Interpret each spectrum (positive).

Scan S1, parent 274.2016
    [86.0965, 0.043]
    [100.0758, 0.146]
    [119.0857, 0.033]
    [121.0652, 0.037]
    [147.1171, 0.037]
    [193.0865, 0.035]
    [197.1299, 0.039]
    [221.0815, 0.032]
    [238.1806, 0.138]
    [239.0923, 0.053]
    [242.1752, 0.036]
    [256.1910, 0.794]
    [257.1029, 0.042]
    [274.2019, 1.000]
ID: C14H28NO4+; most likely C14H27NO4 as [M+H]+. No structure assigned. Elutes at 3.4 min.
Annotated peaks: m/z 86.0965 C5H12N+; m/z 100.0758 C5H10NO+; m/z 119.0857 C9H11+; m/z 121.0652 C8H9O+; m/z 147.1171 C11H15+; m/z 238.1806 C14H24NO2+ (loss of 2 H2O); m/z 242.1752 C13H24NO3+ (loss of CH4O); m/z 256.1910 C14H26NO3+ (loss of H2O); m/z 274.2019 precursor

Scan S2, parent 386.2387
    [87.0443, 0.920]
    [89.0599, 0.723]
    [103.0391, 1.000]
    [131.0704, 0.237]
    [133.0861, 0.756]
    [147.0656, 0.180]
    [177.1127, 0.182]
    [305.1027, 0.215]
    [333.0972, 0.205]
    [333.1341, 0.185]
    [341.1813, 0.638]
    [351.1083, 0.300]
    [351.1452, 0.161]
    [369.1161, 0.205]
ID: C16H36NO9+; most likely C16H32O9 as [M+NH4]+. No structure assigned. Elutes at 3.3 min.
Annotated peaks: m/z 87.0443 C4H7O2+; m/z 89.0599 C4H9O2+; m/z 103.0391 C4H7O3+; m/z 131.0704 C6H11O3+; m/z 133.0861 C6H13O3+; m/z 147.0656 C6H11O4+; m/z 177.1127 C8H17O4+; m/z 341.1813 C14H29O9+ (loss of C2H7N)

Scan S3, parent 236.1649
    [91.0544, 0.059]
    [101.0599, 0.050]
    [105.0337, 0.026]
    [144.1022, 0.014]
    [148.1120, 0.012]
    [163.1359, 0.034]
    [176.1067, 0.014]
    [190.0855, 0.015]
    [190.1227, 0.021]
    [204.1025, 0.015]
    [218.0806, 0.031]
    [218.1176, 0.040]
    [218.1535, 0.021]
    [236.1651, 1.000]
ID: Ion formula C14H22NO2+; adduct and structure open. Elutes at 3.4 min.
Annotated peaks: m/z 91.0544 C7H7+; m/z 101.0599 C5H9O2+; m/z 105.0337 C7H5O+; m/z 144.1022 C7H14NO2+ (loss of C7H8); m/z 148.1120 C10H14N+ (loss of C4H8O2); m/z 163.1359 C11H17N+•; m/z 176.1067 C11H14NO+ (loss of C3H8O); m/z 190.1227 C12H16NO+ (loss of C2H6O); m/z 218.1535 C14H20NO+ (loss of H2O); m/z 236.1651 precursor

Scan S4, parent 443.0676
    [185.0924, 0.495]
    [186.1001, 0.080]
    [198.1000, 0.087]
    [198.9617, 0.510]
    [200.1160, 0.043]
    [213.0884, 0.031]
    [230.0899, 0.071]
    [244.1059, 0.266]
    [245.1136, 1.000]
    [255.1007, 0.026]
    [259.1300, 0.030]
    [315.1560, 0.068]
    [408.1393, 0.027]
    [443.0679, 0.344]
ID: No confident match or formula. Elutes at 3.3 min.

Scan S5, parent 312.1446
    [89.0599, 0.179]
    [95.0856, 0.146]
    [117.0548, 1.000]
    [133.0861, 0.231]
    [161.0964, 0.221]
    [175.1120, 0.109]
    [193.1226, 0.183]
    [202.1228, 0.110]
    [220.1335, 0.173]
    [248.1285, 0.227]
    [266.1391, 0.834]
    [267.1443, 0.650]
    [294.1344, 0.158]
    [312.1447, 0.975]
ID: C15H22NO6+; most likely C15H21NO6 as [M+H]+. No structure assigned. Elutes at 3.3 min.
Possible structures for C15H21NO6 [M+H]+ (probability): 0.10 Domoic acid, CC(=CC=CC(C)C(=O)O)C1CNC(C(=O)O)C1CC(=O)O; 0.90 not listed
Annotated peaks: m/z 89.0599 C4H9O2+; m/z 95.0856 C7H11+; m/z 117.0548 C5H9O3+; m/z 133.0861 C6H13O3+; m/z 161.0964 C11H13O+; m/z 175.1120 C12H15O+; m/z 193.1226 C12H17O2+; m/z 202.1228 C13H16NO+; m/z 220.1335 C13H18NO2+ (loss of C2H4O4); m/z 248.1285 C14H18NO3+ (loss of CH2O2 + H2O); m/z 266.1391 C14H20NO4+ (loss of CH2O2); m/z 294.1344 C15H20NO5+ (loss of H2O); m/z 312.1447 precursor

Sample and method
Source given for the study: environmental samples
Instrument: Q Exactive
Study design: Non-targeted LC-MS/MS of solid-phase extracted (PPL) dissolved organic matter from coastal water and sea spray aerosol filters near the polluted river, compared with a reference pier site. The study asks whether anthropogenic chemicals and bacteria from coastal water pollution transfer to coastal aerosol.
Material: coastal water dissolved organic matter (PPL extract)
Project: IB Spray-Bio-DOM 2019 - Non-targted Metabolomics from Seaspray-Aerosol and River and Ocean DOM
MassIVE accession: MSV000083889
